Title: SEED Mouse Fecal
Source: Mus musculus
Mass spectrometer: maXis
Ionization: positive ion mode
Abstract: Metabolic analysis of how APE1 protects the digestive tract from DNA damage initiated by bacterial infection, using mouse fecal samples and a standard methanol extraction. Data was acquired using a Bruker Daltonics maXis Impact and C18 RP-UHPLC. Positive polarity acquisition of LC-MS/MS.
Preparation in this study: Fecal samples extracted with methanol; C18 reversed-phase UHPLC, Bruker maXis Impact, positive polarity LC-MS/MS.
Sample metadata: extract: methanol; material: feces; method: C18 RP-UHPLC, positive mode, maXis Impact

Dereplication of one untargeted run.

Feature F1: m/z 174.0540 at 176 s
#1 77.0383 / 2 <C6H5+>
#2 91.0536 / 6 <C7H7+>
#3 104.0489 / 7 <C7H6N+>
#4 118.0645 / 8 <C8H8N+>
#5 128.0490 / 100 <C9H6N+>
#6 129.0507 / 15
#7 130.0662 / 3
#8 132.0430 / 23 <C8H6NO+>
#9 133.0472 / 4
#10 146.0589 / 50 <C9H8NO+>
#11 147.0634 / 6
Interpretation: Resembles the [M+H]+ spectrum of (2-oxo-2,3-dihydro-1H-indol-3-yl)acetic acid (O=C(O)CC1C(=O)Nc2ccccc21, m/z 192.0655); the precursor differs by -H2O. Ion formula C10H8NO2+. Suggests water lost: an anhydro form, or an in-source dehydration ion of the same compound. Treat the relationship as a lead only.

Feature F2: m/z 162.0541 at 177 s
#1 89.0383 / 27 <C7H5+>
#2 90.0400 / 2
#3 116.0489 / 100 <C8H6N+>
#4 117.0521 / 9
#5 134.0589 / 3
#6 144.0435 / 77 <C9H6NO+>
#7 145.0472 / 7
#8 162.0542 / 63 <C9H8NO2+ (precursor)>
Interpretation: The ion is C9H8NO2+.

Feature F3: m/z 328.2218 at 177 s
#1 70.0647 / 13 <C4H8N+>
#2 72.0811 / 9 <C4H10N+>
#3 74.0603 / 3
#4 84.0813 / 6 <C5H10N+>
#5 86.0964 / 14 <C5H12N+>
#6 91.0540 / 12 <C7H7+>
#7 107.0476 / 3
#8 110.0708 / 7 <C5H8N3+>
#9 118.0655 / 2
#10 119.0479 / 18 <C8H7O+>
#11 120.0799 / 21 <C8H10N+>
#12 121.0636 / 3
#13 128.1071 / 4
#14 129.1016 / 9 <C6H13N2O+>
#15 130.0857 / 7 <C6H12NO2+>
#16 132.0995 / 3
#17 136.0748 / 100 <C8H10NO+>
#18 137.0786 / 9
#19 138.0902 / 3
#20 143.1163 / 3
#21 146.0585 / 4 <C9H8NO+>
#22 147.1122 / 7 <C6H15N2O2+>
#23 166.0860 / 3
#24 169.1330 / 6 <C9H17N2O+>
#25 173.1282 / 6 <C8H17N2O2+>
#26 175.1192 / 5
#27 183.1497 / 2
#28 185.1646 / 3
#29 187.1437 / 3
#30 197.1293 / 2
#31 201.1209 / 4
#32 215.1369 / 3
#33 218.1495 / 3
#34 229.1534 / 26 <C11H21N2O3+>
#35 230.1559 / 5
#36 233.1489 / 4 <C10H21N2O4+>
Interpretation: Ion C16H30N3O4+, likely [M+H]+ of C16H29N3O4; structure open.
Structure candidates for C16H29N3O4 [M+H]+, most likely first: 0.31 Diprotin B, CC(C)CC(NC(=O)C1CCCN1C(=O)C(N)C(C)C)C(=O)O | 0.10 CCC(C)C(NC(=O)C1CCCN1C(=O)C(N)C(C)C)C(=O)O | 0.59 other

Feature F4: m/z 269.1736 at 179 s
#1 81.0705 / 18
#2 91.0539 / 20 <C7H7+>
#3 93.0698 / 50 <C7H9+>
#4 95.0852 / 63 <C7H11+>
#5 105.0692 / 64 <C8H9+>
#6 107.0851 / 49 <C8H11+>
#7 109.0635 / 22 <C7H9O+>
#8 109.1004 / 48 <C8H13+>
#9 110.0706 / 18
#10 119.0850 / 44 <C9H11+>
#11 120.0810 / 40
#12 121.1002 / 31 <C9H13+>
#13 123.0799 / 27 <C8H11O+>
#14 131.0851 / 27 <C10H11+>
#15 133.1006 / 100 <C10H13+>
#16 135.0798 / 45 <C9H11O+>
#17 135.1153 / 17 <C10H15+>
#18 145.1003 / 43 <C11H13+>
#19 147.1157 / 53 <C11H15+>
#20 149.0958 / 20 <C10H13O+>
#21 149.1315 / 29 <C11H17+>
#22 157.0999 / 17
#23 159.1156 / 37 <C12H15+>
#24 161.1310 / 18
#25 163.1129 / 21
#26 163.1483 / 25
#27 173.1319 / 52 <C13H17+>
#28 175.1137 / 38
#29 179.1061 / 69 <C11H15O2+>
#30 187.1458 / 18
#31 189.1264 / 16
#32 191.1419 / 36 <C13H19O+>
#33 205.1567 / 16 <C14H21O+>
#34 207.1370 / 17
#35 209.1064 / 32
#36 233.1522 / 29 <C15H21O2+>
Interpretation: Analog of artemisinin (CC1CCC2C(C)C(=O)OC3OC4(C)CCC1C32OO4); mass difference -13.9793, +H2 -O. Ion C15H25O4+, neutral C15H24O4. The formula is firmer than the structure.

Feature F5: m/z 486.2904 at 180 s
#1 70.0649 / 10 <C4H8N+>
#2 84.0800 / 3
#3 86.0962 / 14 <C5H12N+>
#4 110.0704 / 15 <C5H8N3+>
#5 120.0805 / 7 <C8H10N+>
#6 129.1017 / 6 <C6H13N2O+>
#7 130.0855 / 3
#8 136.0749 / 9 <C8H10NO+>
#9 143.1172 / 7 <C7H15N2O+>
#10 147.1124 / 3
#11 156.0759 / 3
#12 157.0969 / 18 <C7H13N2O2+>
#13 157.1326 / 12 <C8H17N2O+>
#14 159.0762 / 6 <C6H11N2O3+>
#15 167.0802 / 5 <C8H11N2O2+>
#16 169.1327 / 4 <C9H17N2O+>
#17 171.1113 / 3
#18 173.1271 / 3
#19 175.1188 / 3
#20 178.1328 / 8 <C10H16N3+>
#21 185.0912 / 18 <C8H13N2O3+>
#22 185.1270 / 19 <C9H17N2O2+>
#23 187.0708 / 3
#24 197.1272 / 4
#25 200.1401 / 3
#26 201.1216 / 3
#27 213.1203 / 3
#28 215.1380 / 100 <C10H19N2O3+>
#29 216.1408 / 13
#30 223.1541 / 16 <C11H19N4O+>
#31 224.1559 / 3
#32 251.1488 / 7
#33 272.1591 / 3
#34 284.1584 / 5 <C13H22N3O4+>
#35 302.1690 / 17 <C13H24N3O5+>
#36 303.1725 / 4
Interpretation: Ion C22H40N5O7+, likely [M+H]+ of C22H39N5O7; structure open. Class: Polypeptides.
Structure candidates for C22H39N5O7 [M+H]+, most likely first: 0.09 CC(C)CC(N)C(=O)NC(C)C(=O)NC(CO)C(=O)N1CCCC1C(=O)NC(C(=O)O)C(C)C (in silico) | 0.03 CC(C)CC(NC(=O)C(C)N)C(=O)NC(CO)C(=O)N1CCCC1C(=O)NC(C(=O)O)C(C)C (in silico) | 0.88 other

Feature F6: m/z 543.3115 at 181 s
#1 70.0648 / 9 <C4H8N+>
#2 86.0959 / 27 <C5H12N+>
#3 101.0705 / 4 <C4H9N2O+>
#4 110.0712 / 11 <C5H8N3+>
#5 116.0697 / 6 <C5H10NO2+>
#6 129.1009 / 4 <C6H13N2O+>
#7 133.0598 / 9 <C4H9N2O3+>
#8 136.0754 / 13 <C8H10NO+>
#9 143.1175 / 4 <C7H15N2O+>
#10 145.0965 / 4 <C6H13N2O2+>
#11 147.1126 / 8 <C6H15N2O2+>
#12 148.0593 / 4 <C5H10NO4+>
#13 155.0810 / 7 <C7H11N2O2+>
#14 156.0758 / 15 <C6H10N3O2+>
#15 159.0783 / 5
#16 173.0938 / 6
#17 173.1278 / 10 <C8H17N2O2+>
#18 183.1108 / 21 <C7H13N5O+•>
#19 187.1056 / 4
#20 187.1432 / 6 <C9H19N2O2+>
#21 197.1270 / 5 <C10H17N2O2+>
#22 199.1802 / 7 <C11H23N2O+>
#23 201.1231 / 14 <C9H17N2O3+>
#24 213.0860 / 14 <C9H13N2O4+>
#25 215.1377 / 9 <C10H19N2O3+>
#26 223.1078 / 4
#27 227.1739 / 4
#28 230.1132 / 100 <C9H16N3O4+>
#29 231.1161 / 11
#30 244.0917 / 6 <C9H14N3O5+>
#31 244.1314 / 5 <C15H18NO2+>
#32 261.1434 / 8
#33 268.1649 / 17 <C13H22N3O3+>
#34 286.1700 / 4 <C8H24N5O6+>
#35 296.1942 / 6
#36 343.1964 / 8 <C15H27N4O5+>
Interpretation: Ion C24H43N6O8+, likely [M+H]+ of C24H42N6O8; structure open.

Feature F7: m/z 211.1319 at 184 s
#1 69.0690 / 4 <C5H9+>
#2 71.0490 / 5 <C4H7O+>
#3 79.0538 / 17 <C6H7+>
#4 81.0690 / 33 <C6H9+>
#5 83.0477 / 7 <C5H7O+>
#6 85.0648 / 8 <C5H9O+>
#7 91.0532 / 42 <C7H7+>
#8 93.0698 / 20 <C7H9+>
#9 95.0487 / 20 <C6H7O+>
#10 95.0850 / 5 <C7H11+>
#11 103.0547 / 5
#12 105.0691 / 67 <C8H9+>
#13 106.0740 / 6
#14 107.0476 / 4 <C7H7O+>
#15 107.0842 / 14 <C8H11+>
#16 109.0642 / 55 <C7H9O+>
#17 109.1018 / 4
#18 110.0678 / 5
#19 111.0801 / 4
#20 113.0583 / 6 <C6H9O2+>
#21 119.0840 / 11 <C9H11+>
#22 121.0997 / 6 <C9H13+>
#23 123.1165 / 7 <C9H15+>
#24 131.0866 / 8
#25 133.1002 / 100 <C10H13+>
#26 134.1036 / 9
#27 137.0578 / 9
#28 142.0772 / 4
#29 147.1158 / 19 <C11H15+>
#30 149.0948 / 7 <C10H13O+>
#31 151.0757 / 4
#32 151.1113 / 42 <C10H15O+>
#33 154.0757 / 5
#34 155.0687 / 8 <C8H11O3+>
#35 165.1262 / 6 <C11H17O+>
#36 193.1194 / 4
Interpretation: Neutral formula C12H18O3 ([M+H]+); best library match Jasmonic acid, SMILES CCC=CCC1C(=O)CCC1CC(=O)O. Compound class: Lipids and lipid-like molecules > Fatty Acyls.

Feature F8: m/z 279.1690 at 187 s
#1 69.0687 / 8 <C5H9+>
#2 70.0638 / 10 <C4H8N+>
#3 72.0807 / 12 <C4H10N+>
#4 84.0450 / 7
#5 84.0824 / 15
#6 86.0965 / 78 <C5H12N+>
#7 103.0530 / 8 <C8H7+>
#8 107.0484 / 25 <C7H7O+>
#9 110.0707 / 52
#10 114.0905 / 100 <C6H12NO+>
#11 120.0801 / 69 <C8H10N+>
#12 121.0639 / 89 <C8H9O+>
#13 122.0678 / 15
#14 123.0782 / 10
#15 130.0658 / 16
#16 131.0500 / 7
#17 131.1165 / 39 <C6H15N2O+>
#18 132.0792 / 11 <C9H10N+>
#19 136.0753 / 10 <C8H10NO+>
#20 147.1111 / 7 <C6H15N2O2+>
#21 149.0603 / 32
#22 150.0640 / 7
#23 156.0747 / 18
#24 157.1054 / 8
#25 158.0878 / 11
#26 159.0916 / 9 <C10H11N2+>
#27 167.0843 / 8 <C13H11+>
#28 169.0745 / 10
#29 170.0581 / 14
#30 175.0339 / 10
#31 193.0437 / 9
#32 201.1221 / 8 <C9H17N2O3+>
#33 220.1318 / 32 <C13H18NO2+>
#34 235.1147 / 11
#35 237.1557 / 8
#36 262.1393 / 8
Interpretation: Ion C15H23N2O3+, likely [M+H]+ of C15H22N2O3; structure open.
Structure candidates for C15H22N2O3 [M+H]+, most likely first: 0.14 CC(=O)NCCCCNC(=O)CCc1ccccc1O (in silico) | 0.05 CC(=O)NCCCCNC(=O)CCc1ccc(O)cc1 (in silico) | 0.81 other

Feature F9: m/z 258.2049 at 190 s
#1 70.0648 / 3
#2 81.0693 / 3
#3 95.0851 / 6 <C7H11+>
#4 222.1840 / 39 <C14H24NO+>
#5 223.1869 / 6
#6 240.1947 / 100 <C14H26NO2+>
#7 241.1977 / 16
#8 258.2047 / 38 <C14H28NO3+ (precursor)>
Interpretation: Ion C14H28NO3+, likely [M+H]+ of C14H27NO3; structure open.
Structure candidates for C14H27NO3 [M+H]+, most likely first: 0.21 CC1NC(CCCCCCCC(=O)O)CCC1O | 0.79 other

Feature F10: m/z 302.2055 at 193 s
#1 70.0651 / 10 <C4H8N+>
#2 84.0798 / 10 <C5H10N+>
#3 86.0960 / 100 <C5H12N+>
#4 87.0993 / 5
#5 91.0550 / 5
#6 110.0704 / 18 <C5H8N3+>
#7 112.0852 / 10
#8 119.0713 / 5
#9 120.0793 / 25 <C8H10N+>
#10 121.0654 / 8
#11 123.0413 / 8
#12 129.1019 / 13 <C6H13N2O+>
#13 130.0639 / 6 <C9H8N+>
#14 130.0854 / 12 <C6H12NO2+>
#15 132.1003 / 23 <C6H14NO2+>
#16 136.0745 / 7 <C8H10NO+>
#17 143.1172 / 43 <C7H15N2O+>
#18 144.1207 / 5
#19 147.1121 / 6 <C6H15N2O2+>
#20 156.0756 / 5 <C6H10N3O2+>
#21 157.1329 / 7 <C8H17N2O+>
#22 159.0909 / 8 <C10H11N2+>
#23 167.0893 / 6
#24 171.1113 / 8 <C8H15N2O2+>
#25 183.1134 / 6
#26 185.1028 / 10
#27 189.1235 / 13
#28 195.0334 / 10
#29 211.1434 / 5 <C11H19N2O2+>
#30 213.0422 / 10
#31 231.0528 / 7
#32 253.1641 / 20
#33 254.1655 / 5
#34 255.1451 / 5
#35 263.1362 / 14
#36 270.1913 / 5
Interpretation: Ion C14H28N3O4+, likely [M+H]+ of C14H27N3O4; structure open.

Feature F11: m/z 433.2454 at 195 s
#1 70.0653 / 9 <C4H8N+>
#2 72.0810 / 15 <C4H10N+>
#3 84.0799 / 8 <C5H10N+>
#4 86.0960 / 100 <C5H12N+>
#5 87.1004 / 7
#6 110.0715 / 10 <C5H8N3+>
#7 116.0702 / 7 <C5H10NO2+>
#8 120.0806 / 30 <C8H10N+>
#9 129.0649 / 6 <C5H9N2O2+>
#10 129.1017 / 11 <C6H13N2O+>
#11 130.0848 / 6 <C6H12NO2+>
#12 136.0738 / 17 <C6H8N4+•>
#13 141.0656 / 7 <C6H9N2O2+>
#14 143.1166 / 49 <C7H15N2O+>
#15 144.1209 / 5
#16 147.1117 / 10 <C6H15N2O2+>
#17 150.0572 / 17 <C5H12NO2S+>
#18 157.1326 / 50 <C8H17N2O+>
#19 158.0889 / 6
#20 159.0750 / 10 <C6H11N2O3+>
#21 166.0858 / 5 <C9H12NO2+>
#22 169.1336 / 7 <C9H17N2O+>
#23 171.1119 / 44 <C8H15N2O2+>
#24 171.1475 / 11 <C9H19N2O+>
#25 173.1255 / 7
#26 175.1171 / 8 <C6H15N4O2+>
#27 183.1118 / 5 <C9H15N2O2+>
#28 185.1271 / 14 <C9H17N2O2+>
#29 186.0863 / 6 <C7H12N3O3+>
#30 187.1427 / 8 <C9H19N2O2+>
#31 201.1224 / 14 <C9H17N2O3+>
#32 215.1382 / 6 <C10H19N2O3+>
#33 229.1148 / 5
#34 233.1493 / 6 <C10H21N2O4+>
#35 263.1411 / 25 <C11H23N2O3S+>
#36 264.1439 / 5
Interpretation: Ion C19H37N4O5S+, likely [M+H]+ of C19H36N4O5S; structure open. Class: Polypeptides.

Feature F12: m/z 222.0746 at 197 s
#1 116.0483 / 11 <C8H6N+>
#2 119.0856 / 2
#3 134.0591 / 11 <C8H8NO+>
#4 144.0430 / 22 <C9H6NO+>
#5 148.0390 / 4 <C8H6NO2+>
#6 162.0536 / 100 <C9H8NO2+>
#7 163.0575 / 7
Interpretation: Ion C11H12NO4+, likely [M+H]+ of C11H11NO4; structure open. Class: Indoles and derivatives.
Structure candidates for C11H11NO4 [M+H]+, most likely first: 0.22 3,5-dihydroxy-3-(2-oxopropyl)-1H-indol-2-one, CC(=O)CC1(O)C(=O)Nc2ccc(O)cc21 | 0.16 Methyl 5-hydroxyoxindole-3-acetate, COC(=O)CC1C(=O)Nc2ccc(O)cc21 | 0.03 (7-hydroxy-2-oxo-3,4-dihydro-1H-quinolin-3-yl) acetate, CC(=O)OC1Cc2ccc(O)cc2NC1=O | 0.59 other

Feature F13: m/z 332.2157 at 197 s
#1 70.0654 / 19 <C4H8N+>
#2 72.0788 / 9
#3 84.0807 / 19 <C5H10N+>
#4 85.0274 / 12 <C4H5O2+>
#5 86.0958 / 78 <C5H12N+>
#6 93.0704 / 5
#7 95.0853 / 7 <C7H11+>
#8 110.0703 / 41 <C5H8N3+>
#9 120.0801 / 45 <C8H10N+>
#10 123.0799 / 9 <C8H11O+>
#11 128.1061 / 11 <C7H14NO+>
#12 130.0611 / 6 <C4H8N3O2+>
#13 130.0840 / 11
#14 132.0998 / 7
#15 136.0750 / 11 <C8H10NO+>
#16 142.1212 / 10 <C8H16NO+>
#17 144.0779 / 5
#18 155.0869 / 6
#19 156.0752 / 6 <C6H10N3O2+>
#20 157.0782 / 9
#21 158.0605 / 5
#22 158.0942 / 13
#23 163.1090 / 5
#24 171.1060 / 11
#25 172.0952 / 6 <C8H14NO3+>
#26 173.1270 / 100 <C8H17N2O2+>
#27 174.1298 / 16
#28 175.1163 / 16
#29 182.0833 / 6
#30 189.1130 / 8
#31 201.1190 / 5
#32 205.1017 / 6
#33 219.1319 / 6 <C9H19N2O4+>
#34 225.0973 / 5
#35 239.1481 / 5
#36 245.1813 / 7
Interpretation: Ion C15H30N3O5+, likely [M+H]+ of C15H29N3O5; structure open. Class: Carboxylic acids and derivatives.
Structure candidates for C15H29N3O5 [M+H]+, most likely first: 0.08 Ser-Leu-Leu, CC(C)CC(NC(=O)C(CC(C)C)NC(=O)C(N)CO)C(=O)O | 0.05 Ser-Leu-Ile, CCC(C)C(NC(=O)C(CC(C)C)NC(=O)C(N)CO)C(=O)O | 0.05 Ser-Ile-Ile, CCC(C)C(NC(=O)C(NC(=O)C(N)CO)C(C)CC)C(=O)O | 0.04 Ser-Ile-Leu, CCC(C)C(NC(=O)C(N)CO)C(=O)NC(CC(C)C)C(=O)O | 0.78 other

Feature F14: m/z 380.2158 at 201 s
#1 74.0598 / 4 <C3H8NO+>
#2 84.0434 / 2
#3 86.0955 / 21 <C5H12N+>
#4 101.0706 / 11 <C4H9N2O+>
#5 110.0710 / 4 <C5H8N3+>
#6 120.0801 / 14 <C8H10N+>
#7 124.1117 / 3
#8 129.1014 / 2
#9 136.0741 / 4
#10 142.1214 / 20 <C8H16NO+>
#11 143.1167 / 11 <C7H15N2O+>
#12 147.1118 / 3
#13 166.0858 / 2
#14 169.1322 / 3
#15 187.1424 / 100 <C9H19N2O2+>
#16 188.1453 / 8
Interpretation: Ion C19H30N3O5+, likely [M+H]+ of C19H29N3O5; structure open. Class: Polypeptides.
Structure candidates for C19H29N3O5 [M+H]+, most likely first: 0.44 Thr-Ile-Phe, CCC(C)C(NC(=O)C(N)C(C)O)C(=O)NC(Cc1ccccc1)C(=O)O | 0.07 Thr-Leu-Phe, CC(C)CC(NC(=O)C(N)C(C)O)C(=O)NC(Cc1ccccc1)C(=O)O | 0.49 other

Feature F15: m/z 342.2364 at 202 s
#1 70.0648 / 25 <C4H8N+>
#2 72.0805 / 3 <C4H10N+>
#3 84.0791 / 4
#4 85.0272 / 3
#5 86.0955 / 17 <C5H12N+>
#6 98.0578 / 2
#7 110.0706 / 5
#8 116.0687 / 2
#9 120.0805 / 14
#10 121.0800 / 2
#11 130.0843 / 3
#12 132.1016 / 2 <C6H14NO2+>
#13 147.0921 / 3
#14 175.1179 / 3
#15 183.1489 / 12 <C10H19N2O+>
#16 199.1064 / 2
#17 211.1437 / 3 <C11H19N2O2+>
#18 229.1529 / 100 <C11H21N2O3+>
#19 230.1551 / 8
#20 231.1601 / 3
#21 340.1727 / 2
Interpretation: [M+H]+ of C17H31N3O4. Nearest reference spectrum diprotin A, CCC(C)C(N)C(=O)N1CCCC1C(=O)NC(C(=O)O)C(C)CC; the fit is partial, so an isomer is as likely. Compound class: Organic acids and derivatives > Carboxylic acids and derivatives.

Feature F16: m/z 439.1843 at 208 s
#1 72.0806 / 5 <C4H10N+>
#2 86.0957 / 12 <C5H12N+>
#3 110.0690 / 5
#4 120.0799 / 14 <C8H10N+>
#5 129.1008 / 7 <C6H13N2O+>
#6 130.0851 / 5 <C6H12NO2+>
#7 136.0748 / 4
#8 147.0429 / 15 <C9H7O2+>
#9 173.1272 / 10 <C8H17N2O2+>
#10 201.0534 / 100 <C12H9O3+>
#11 201.1230 / 5 <C9H17N2O3+>
#12 202.0571 / 13
#13 204.1007 / 11 <C12H14NO2+>
#14 206.1157 / 13 <C12H16NO2+>
#15 215.1373 / 7 <C10H19N2O3+>
#16 229.1527 / 5
#17 244.0564 / 4
#18 256.0587 / 52 <C14H10NO4+>
#19 257.0626 / 11
#20 263.0708 / 4
#21 265.0827 / 6
#22 277.1898 / 4
#23 291.0636 / 18 <C18H11O4+>
#24 292.0674 / 4
#25 294.2149 / 8
#26 296.1035 / 6
#27 297.1101 / 6 <C18H17O4+>
#28 298.1055 / 15 <C17H16NO4+>
#29 309.1095 / 5 <C19H17O4+>
#30 323.0900 / 79 <C19H15O5+>
#31 324.0938 / 17
#32 325.0981 / 4
#33 394.1616 / 8 <C23H24NO5+>
#34 422.1576 / 29 <C24H24NO6+>
#35 423.1595 / 8
#36 439.1847 / 24 <C24H27N2O6+ (precursor)>
Interpretation: Best ion formula, uncertain: C24H27N2O6+.

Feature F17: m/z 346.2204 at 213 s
#1 69.0693 / 3
#2 84.0812 / 3
#3 85.0281 / 96 <C4H5O2+>
#4 86.0315 / 3
#5 86.0959 / 4 <C5H12N+>
#6 93.0714 / 2
#7 95.0850 / 3
#8 97.0630 / 2
#9 97.1004 / 16 <C7H13+>
#10 110.0701 / 2
#11 111.1163 / 13 <C8H15+>
#12 116.0695 / 2
#13 120.0806 / 9 <C8H10N+>
#14 121.0996 / 4
#15 129.0766 / 3
#16 136.0733 / 2
#17 139.1107 / 45 <C9H15O+>
#18 140.1137 / 6
#19 144.1018 / 17 <C7H14NO2+>
#20 157.1209 / 11 <C9H17O2+>
#21 241.1416 / 100 <C13H21O4+>
#22 242.1445 / 13
#23 269.1357 / 3
#24 281.0877 / 2
#25 284.1667 / 2
#26 287.1492 / 2
#27 346.2201 / 50 <C17H32NO6+ (precursor)>
Interpretation: Fragments are those of a acylcarnitine. Mass fits CAR 10:1;O2, C17H31NO6, as [M+H]+.

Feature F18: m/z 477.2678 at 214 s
#1 86.0959 / 7 <C5H12N+>
#2 101.0700 / 3
#3 116.0696 / 30 <C5H10NO2+>
#4 120.0799 / 37 <C8H10N+>
#5 121.0832 / 4
#6 136.0750 / 2
#7 142.1216 / 3
#8 143.1176 / 3
#9 187.1428 / 100 <C9H19N2O2+>
#10 188.1457 / 10
#11 215.1377 / 32 <C10H19N2O3+>
#12 216.1405 / 4
#13 263.1375 / 35 <C14H19N2O3+>
#14 264.1403 / 6
#15 362.2026 / 2
Interpretation: Ion C24H37N4O6+, likely [M+H]+ of C24H36N4O6; structure open. Class: Polypeptides.
Structure candidates for C24H36N4O6 [M+H]+, most likely first: 0.13 CCC(C)C(NC(=O)C(N)C(C)O)C(=O)NC(Cc1ccccc1)C(=O)N1CCCC1C(=O)O (in silico) | 0.08 CC(C)CC(NC(=O)C(N)C(C)O)C(=O)NC(Cc1ccccc1)C(=O)N1CCCC1C(=O)O (in silico) | 0.79 other
